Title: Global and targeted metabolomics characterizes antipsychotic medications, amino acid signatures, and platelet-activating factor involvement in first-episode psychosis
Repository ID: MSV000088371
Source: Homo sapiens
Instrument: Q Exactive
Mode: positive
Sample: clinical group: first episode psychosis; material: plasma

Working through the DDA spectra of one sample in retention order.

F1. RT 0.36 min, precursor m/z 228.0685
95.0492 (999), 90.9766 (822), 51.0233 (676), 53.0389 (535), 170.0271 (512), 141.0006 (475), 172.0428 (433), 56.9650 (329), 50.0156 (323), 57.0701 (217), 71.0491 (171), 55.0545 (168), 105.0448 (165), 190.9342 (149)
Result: Likely formula C10H13NO3S ([M+H]+, ion C10H14NO3S+). Class: Benzene and substituted derivatives. Confidence 0.96.
Chance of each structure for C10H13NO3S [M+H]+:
0.36 N-(3-oxobutyl)benzenesulfonamide, CC(=O)CCNS(=O)(=O)c1ccccc1
0.64 other

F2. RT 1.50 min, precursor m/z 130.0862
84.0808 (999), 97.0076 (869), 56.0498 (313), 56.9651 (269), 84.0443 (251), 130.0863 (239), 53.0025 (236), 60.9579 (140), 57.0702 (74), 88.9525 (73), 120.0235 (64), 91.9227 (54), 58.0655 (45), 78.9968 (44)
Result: The ion is C6H12NO2+. Confidence 1.00.
Chance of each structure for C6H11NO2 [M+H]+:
0.27 Pipecolic acid, O=C(O)C1CCCCN1
0.04 2-iminohexanoic acid, CCCCC(=N)C(=O)O
0.03 2-imino-3-methylpentanoic acid, CCC(C)C(=N)C(=O)O
0.66 other

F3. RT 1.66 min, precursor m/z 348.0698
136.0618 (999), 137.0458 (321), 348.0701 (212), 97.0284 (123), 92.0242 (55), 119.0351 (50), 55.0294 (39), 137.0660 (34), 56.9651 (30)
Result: [M+H]+ of adenosine 5'-monophosphate (C10H14N5O7P); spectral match. C1(O)C(COP(=O)(O)O)OC(n2cnc3c(N)ncnc32)C1O

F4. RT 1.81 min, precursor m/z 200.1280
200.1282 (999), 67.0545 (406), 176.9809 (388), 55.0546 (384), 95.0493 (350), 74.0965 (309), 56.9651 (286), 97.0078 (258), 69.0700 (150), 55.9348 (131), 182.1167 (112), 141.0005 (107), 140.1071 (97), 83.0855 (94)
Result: The ion is C10H18NO3+. Confidence 1.00.

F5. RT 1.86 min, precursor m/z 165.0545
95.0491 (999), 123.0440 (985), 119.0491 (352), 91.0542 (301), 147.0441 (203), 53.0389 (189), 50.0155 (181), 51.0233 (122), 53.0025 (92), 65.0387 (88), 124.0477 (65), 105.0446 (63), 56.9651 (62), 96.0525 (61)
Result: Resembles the [M+H-H2O]+ spectrum of Tropic acid (O=C(O)C(CO)c1ccccc1, m/z 149.0597); the precursor differs by +O. That gives C9H9O3+. The scaffold is a hypothesis.

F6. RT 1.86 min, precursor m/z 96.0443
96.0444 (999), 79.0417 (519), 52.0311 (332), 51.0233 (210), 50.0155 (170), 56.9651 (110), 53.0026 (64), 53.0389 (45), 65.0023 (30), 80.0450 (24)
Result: The ion is C5H6NO+. Confidence 1.00.

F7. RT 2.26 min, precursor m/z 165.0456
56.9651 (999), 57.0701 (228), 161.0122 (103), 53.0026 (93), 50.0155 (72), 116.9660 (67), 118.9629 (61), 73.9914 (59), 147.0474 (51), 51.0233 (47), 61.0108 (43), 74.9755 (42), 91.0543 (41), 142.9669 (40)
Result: Unknown.

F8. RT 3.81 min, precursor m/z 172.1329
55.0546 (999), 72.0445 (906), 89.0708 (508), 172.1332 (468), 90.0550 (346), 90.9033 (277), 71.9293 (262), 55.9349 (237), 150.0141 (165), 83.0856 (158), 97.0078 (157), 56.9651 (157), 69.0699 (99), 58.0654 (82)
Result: The ion is C9H18NO2+. Confidence 0.99.

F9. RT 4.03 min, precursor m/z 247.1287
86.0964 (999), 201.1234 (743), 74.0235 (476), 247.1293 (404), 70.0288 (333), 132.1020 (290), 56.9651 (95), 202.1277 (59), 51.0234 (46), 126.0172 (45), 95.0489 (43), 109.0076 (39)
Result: Likely formula C10H18N2O5 ([M+H]+, ion C10H19N2O5+). Confidence 0.98.
Chance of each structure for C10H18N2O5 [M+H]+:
0.43 beta-Aspartylleucine, CC(C)CC(NC(=O)CC(N)C(=O)O)C(=O)O
0.03 Asp-Ile, CCC(C)C(NC(=O)C(N)CC(=O)O)C(=O)O
0.54 other

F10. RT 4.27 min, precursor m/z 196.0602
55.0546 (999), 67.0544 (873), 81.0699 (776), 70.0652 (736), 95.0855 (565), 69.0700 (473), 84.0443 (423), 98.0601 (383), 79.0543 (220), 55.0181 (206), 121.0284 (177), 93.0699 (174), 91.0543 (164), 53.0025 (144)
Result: Likely formula C9H9NO4 ([M+H]+, ion C9H10NO4+). Confidence 0.99.

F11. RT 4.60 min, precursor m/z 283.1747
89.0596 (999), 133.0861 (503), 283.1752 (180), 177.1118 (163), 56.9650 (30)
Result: The ion is C12H27O7+. Class: Organooxygen compounds. Confidence 1.00.

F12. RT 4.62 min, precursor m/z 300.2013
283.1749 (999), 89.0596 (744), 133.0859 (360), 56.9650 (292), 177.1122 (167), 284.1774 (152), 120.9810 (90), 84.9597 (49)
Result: C12H26O7, seen as [M+NH4]+; assigned to Hexaethylene glycol, OCCOCCOCCOCCOCCOCCO. Class: Organooxygen compounds. Confidence 0.92.
Chance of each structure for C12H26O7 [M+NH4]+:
0.92 Hexaethylene glycol, OCCOCCOCCOCCOCCOCCO
0.08 other

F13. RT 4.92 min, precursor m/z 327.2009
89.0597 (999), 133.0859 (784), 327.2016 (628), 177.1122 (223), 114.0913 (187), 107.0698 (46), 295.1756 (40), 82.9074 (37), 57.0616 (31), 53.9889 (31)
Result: C14H30O8, seen as [M+H]+; assigned to heptaethylene glycol, OCCOCCOCCOCCOCCOCCOCCO. Confidence 0.95.
Chance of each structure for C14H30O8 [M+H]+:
0.95 heptaethylene glycol, OCCOCCOCCOCCOCCOCCOCCO
0.05 other

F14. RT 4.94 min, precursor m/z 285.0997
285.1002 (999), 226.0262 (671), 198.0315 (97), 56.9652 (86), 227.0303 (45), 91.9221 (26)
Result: The ion is C14H18KN2O2+. Another ion of the same compound would help confirm this. Confidence 0.91.

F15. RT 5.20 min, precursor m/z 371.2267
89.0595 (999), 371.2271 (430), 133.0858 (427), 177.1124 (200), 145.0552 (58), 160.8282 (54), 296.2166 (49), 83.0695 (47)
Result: C16H34O9, seen as [M+H]+; assigned to Octaethylene glycol, OCCOCCOCCOCCOCCOCCOCCOCCO. Class: Organooxygen compounds. Confidence 0.91.
Chance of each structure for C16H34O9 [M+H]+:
0.91 Octaethylene glycol, OCCOCCOCCOCCOCCOCCOCCOCCO
0.09 other

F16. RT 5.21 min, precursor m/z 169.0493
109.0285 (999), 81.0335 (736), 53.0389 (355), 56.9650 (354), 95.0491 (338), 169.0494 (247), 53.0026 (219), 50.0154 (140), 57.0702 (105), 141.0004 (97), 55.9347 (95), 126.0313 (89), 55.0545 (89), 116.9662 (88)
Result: The ion is C8H9O4+. Class: Phenols. Confidence 1.00.

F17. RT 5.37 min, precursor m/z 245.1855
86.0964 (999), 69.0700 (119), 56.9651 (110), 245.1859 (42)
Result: Likely formula C12H24N2O3 ([M+H]+, ion C12H25N2O3+). Class: Carboxylic acids and derivatives. Confidence 0.96.
Chance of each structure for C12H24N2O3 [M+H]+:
0.30 Leucylleucine, CC(C)CC(N)C(=O)NC(CC(C)C)C(=O)O
0.12 H-Leu-Ile-OH, CCC(C)C(NC(=O)C(N)CC(C)C)C(=O)O
0.08 Isoleucylisoleucine, CCC(C)C(N)C(=O)NC(C(=O)O)C(C)CC
0.05 H-Ile-Leu-OH, CCC(C)C(N)C(=O)NC(CC(C)C)C(=O)O
0.45 other

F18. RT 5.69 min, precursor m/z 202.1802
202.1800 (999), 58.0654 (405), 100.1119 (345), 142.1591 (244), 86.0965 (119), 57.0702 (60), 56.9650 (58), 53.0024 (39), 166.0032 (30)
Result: The ion is C11H24NO2+. Confidence 0.97.

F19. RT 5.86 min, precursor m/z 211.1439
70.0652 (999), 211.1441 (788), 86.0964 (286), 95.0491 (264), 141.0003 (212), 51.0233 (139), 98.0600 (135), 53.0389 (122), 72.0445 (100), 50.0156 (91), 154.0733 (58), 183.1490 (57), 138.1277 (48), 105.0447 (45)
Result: Level 3: C11H18N2O2 | [M+H]+ | Cyclo(proline-leucine) or isomer | CC(C)CC1NC(=O)C2CCCN2C1=O. Compound class: Organic acids and derivatives > Carboxylic acids and derivatives.

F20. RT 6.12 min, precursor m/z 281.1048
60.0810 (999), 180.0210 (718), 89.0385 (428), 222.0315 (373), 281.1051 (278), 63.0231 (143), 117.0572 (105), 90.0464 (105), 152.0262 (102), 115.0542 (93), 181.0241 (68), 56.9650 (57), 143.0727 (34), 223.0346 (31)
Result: Likely formula C14H18ClN2O2 ([M]+, ion C14H18ClN2O2+). Confidence 0.79.
Chance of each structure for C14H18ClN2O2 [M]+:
0.07 C[N+](C)(C)C(Cc1c[nH]c2ccc(Cl)cc12)C(=O)O (in silico)
0.05 C[N+](C)(C)C(Cc1c[nH]c2c(Cl)cccc12)C(=O)O (in silico)
0.88 other

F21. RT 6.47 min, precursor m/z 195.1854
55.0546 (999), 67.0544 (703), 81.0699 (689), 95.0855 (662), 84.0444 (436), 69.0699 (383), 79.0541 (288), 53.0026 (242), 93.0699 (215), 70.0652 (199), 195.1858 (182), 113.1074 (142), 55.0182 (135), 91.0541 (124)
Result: The ion is C12H23N2+. Class: Organonitrogen compounds. Confidence 0.99.

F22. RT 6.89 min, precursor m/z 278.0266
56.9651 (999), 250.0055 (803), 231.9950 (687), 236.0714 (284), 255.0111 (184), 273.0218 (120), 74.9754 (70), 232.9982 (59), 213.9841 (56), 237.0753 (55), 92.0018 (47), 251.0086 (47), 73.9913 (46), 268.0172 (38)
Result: Unassigned.

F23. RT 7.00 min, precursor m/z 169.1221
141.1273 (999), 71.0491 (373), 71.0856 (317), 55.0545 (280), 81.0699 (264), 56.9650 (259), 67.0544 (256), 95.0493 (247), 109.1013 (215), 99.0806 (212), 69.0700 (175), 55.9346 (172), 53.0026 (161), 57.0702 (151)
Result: The ion is C10H17O2+. Confidence 1.00.

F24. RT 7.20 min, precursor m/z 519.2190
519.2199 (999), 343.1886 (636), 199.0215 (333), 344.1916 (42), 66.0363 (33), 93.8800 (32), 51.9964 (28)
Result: Likely formula C25H36O10 ([M+Na]+, ion C25H36NaO10+). Confidence 0.92.

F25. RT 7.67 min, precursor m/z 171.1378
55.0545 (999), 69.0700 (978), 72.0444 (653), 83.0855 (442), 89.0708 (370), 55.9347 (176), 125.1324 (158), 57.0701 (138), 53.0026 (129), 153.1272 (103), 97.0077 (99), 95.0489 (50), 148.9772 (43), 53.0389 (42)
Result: Likely formula C10H18O2 ([M+H]+, ion C10H19O2+). Confidence 0.91.
Chance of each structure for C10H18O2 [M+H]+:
0.06 non-8-enyl formate, C=CCCCCCCCOC=O
0.06 2,6-dimethylhept-5-enyl formate, CC(C)=CCCC(C)COC=O
0.88 other

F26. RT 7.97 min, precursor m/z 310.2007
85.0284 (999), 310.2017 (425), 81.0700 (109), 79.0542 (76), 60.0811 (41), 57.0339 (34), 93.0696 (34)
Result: Lipid: CAR 10:3 (C17H27NO4, [M+H]+). The chain is known only by its carbons and double bonds.

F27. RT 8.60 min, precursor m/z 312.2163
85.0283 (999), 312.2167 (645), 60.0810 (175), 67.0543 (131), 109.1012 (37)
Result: The ion is C17H30NO4+. Class: Fatty Acyls. Confidence 1.00.

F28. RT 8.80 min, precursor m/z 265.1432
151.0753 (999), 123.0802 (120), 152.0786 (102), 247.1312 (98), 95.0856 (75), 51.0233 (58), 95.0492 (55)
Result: [M+H]+ of C15H20O4. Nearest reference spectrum Gamma-CEHC, Cc1c(O)cc2c(c1C)OC(C)(CCC(=O)O)CC2; the fit is partial, so an isomer is as likely. Belongs to Organoheterocyclic compounds / Benzopyrans.

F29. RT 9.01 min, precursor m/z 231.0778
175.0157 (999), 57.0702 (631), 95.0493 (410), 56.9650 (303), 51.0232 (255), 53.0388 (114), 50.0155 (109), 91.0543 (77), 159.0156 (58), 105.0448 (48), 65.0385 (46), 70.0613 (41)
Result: Likely formula C10H15O4P ([M+H]+, ion C10H16O4P+). Class: Organic phosphoric acids and derivatives. Confidence 0.97.
Chance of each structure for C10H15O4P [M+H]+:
0.07 (4-tert-butylphenyl) dihydrogen phosphate, CC(C)(C)c1ccc(OP(=O)(O)O)cc1
0.04 (2-tert-butylphenyl) dihydrogen phosphate, CC(C)(C)c1ccccc1OP(=O)(O)O
0.89 other

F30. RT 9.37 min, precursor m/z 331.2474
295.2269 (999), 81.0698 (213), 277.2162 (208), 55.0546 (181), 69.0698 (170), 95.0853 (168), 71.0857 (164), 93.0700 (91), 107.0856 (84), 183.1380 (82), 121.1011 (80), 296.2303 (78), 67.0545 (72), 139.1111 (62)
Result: Likely formula C18H34O5 ([M+H]+, ion C18H35O5+). Confidence 0.94.

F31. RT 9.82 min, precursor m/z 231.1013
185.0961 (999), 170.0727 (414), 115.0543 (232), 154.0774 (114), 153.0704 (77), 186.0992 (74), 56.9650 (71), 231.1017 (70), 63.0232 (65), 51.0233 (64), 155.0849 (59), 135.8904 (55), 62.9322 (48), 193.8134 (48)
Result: Likely formula C14H14O3 ([M+H]+, ion C14H15O3+). Class: Naphthalenes. Confidence 0.98.

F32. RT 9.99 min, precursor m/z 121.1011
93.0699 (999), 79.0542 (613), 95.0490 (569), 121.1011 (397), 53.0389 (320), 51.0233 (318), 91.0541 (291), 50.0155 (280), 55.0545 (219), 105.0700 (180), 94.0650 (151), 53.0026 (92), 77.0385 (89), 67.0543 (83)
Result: The ion is C9H13+. Confidence 0.99.
Chance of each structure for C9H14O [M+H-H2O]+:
0.08 5-prop-1-en-2-ylcyclohex-2-en-1-ol, C=C(C)C1CC=CC(O)C1
0.05 cyclonona-2,6-dien-1-ol, OC1C=CCCC=CCC1
0.05 2,6-dimethylhept-5-en-3-yn-2-ol, CC(C)=CC#CC(C)(C)O
0.05 2-methylocta-3,5,7-trien-2-ol, C=CC=CC=CC(C)(C)O
0.05 nona-3,5,7-trien-2-ol, CC=CC=CC=CC(C)O
0.72 other

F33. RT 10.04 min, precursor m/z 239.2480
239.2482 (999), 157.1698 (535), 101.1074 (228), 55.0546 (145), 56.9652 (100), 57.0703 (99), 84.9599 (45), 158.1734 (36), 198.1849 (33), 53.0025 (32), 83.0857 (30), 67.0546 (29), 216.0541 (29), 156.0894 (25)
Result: The ion is C15H31N2+. Confidence 0.97.
